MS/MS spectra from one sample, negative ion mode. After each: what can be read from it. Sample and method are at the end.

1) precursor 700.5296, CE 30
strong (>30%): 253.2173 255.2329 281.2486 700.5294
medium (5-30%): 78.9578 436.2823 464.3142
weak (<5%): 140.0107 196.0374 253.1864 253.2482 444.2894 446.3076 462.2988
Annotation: Likely formula C39H76NO7P ([M-H]-, ion C39H75NO7P-). Retention time: 5.9 min.
Annotated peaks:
196.0374: C5H11NO5P-
253.2173: C16H29O2-
255.2329: C16H31O2-
281.2486: C18H33O2-
436.2823: C21H43NO6P-
464.3142: C23H47NO6P-
700.5294: C39H75NO7P- precursor

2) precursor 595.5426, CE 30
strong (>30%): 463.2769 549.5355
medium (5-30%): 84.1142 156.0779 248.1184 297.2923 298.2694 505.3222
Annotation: Ion formula C36H71N2O4-; adduct and structure open. Likely class: Fatty Acyls. Retention time: 6.0 min.
Annotated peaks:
549.5355: C35H69N2O2- (loss of CH2O2)

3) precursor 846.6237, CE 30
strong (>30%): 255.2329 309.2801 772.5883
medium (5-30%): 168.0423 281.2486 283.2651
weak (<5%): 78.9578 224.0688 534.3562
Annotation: Level 3: PC 16:0_20:1 | C44H86NO8P | [M+CH3COO]-. Retention time: 6.0 min.
Annotated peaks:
168.0423: C4H11NO4P-
255.2329: C16H31O2-
281.2486: C18H33O2-
283.2651: C18H35O2-
309.2801: C20H37O2-

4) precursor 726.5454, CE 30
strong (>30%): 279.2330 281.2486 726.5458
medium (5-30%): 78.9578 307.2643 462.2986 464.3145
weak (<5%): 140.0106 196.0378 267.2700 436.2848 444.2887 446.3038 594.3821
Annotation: Likely formula C41H78NO7P ([M-H]-, ion C41H77NO7P-). Retention time: 6.0 min.
Annotated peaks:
279.2330: C18H31O2-
281.2486: C18H33O2-
307.2643: C20H35O2-
462.2986: C23H45NO6P-
464.3145: C23H47NO6P-
726.5458: C41H77NO7P- precursor

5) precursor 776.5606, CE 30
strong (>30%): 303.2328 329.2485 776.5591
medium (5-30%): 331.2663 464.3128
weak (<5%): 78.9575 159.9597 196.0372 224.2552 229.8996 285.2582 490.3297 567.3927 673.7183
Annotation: Likely formula C45H80NO7P ([M-H]-, ion C45H79NO7P-). Likely class: Glycerophospholipids. Retention time: 6.0 min.
Annotated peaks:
285.2582: C21H33-
303.2328: C20H31O2-
329.2485: C22H33O2-
776.5591: C45H79NO7P- precursor

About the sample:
Source: Homo sapiens
Instrument: Thermo Q Exactive HF hybrid Orbitrap
Treatment: fatty acid supplementation
Material: iPSC-derived cardiomyocytes
Genotype: HADHA mutant
Time: 6 days
Method: reversed phase C18, negative mode
Mass range: lowmz
Title: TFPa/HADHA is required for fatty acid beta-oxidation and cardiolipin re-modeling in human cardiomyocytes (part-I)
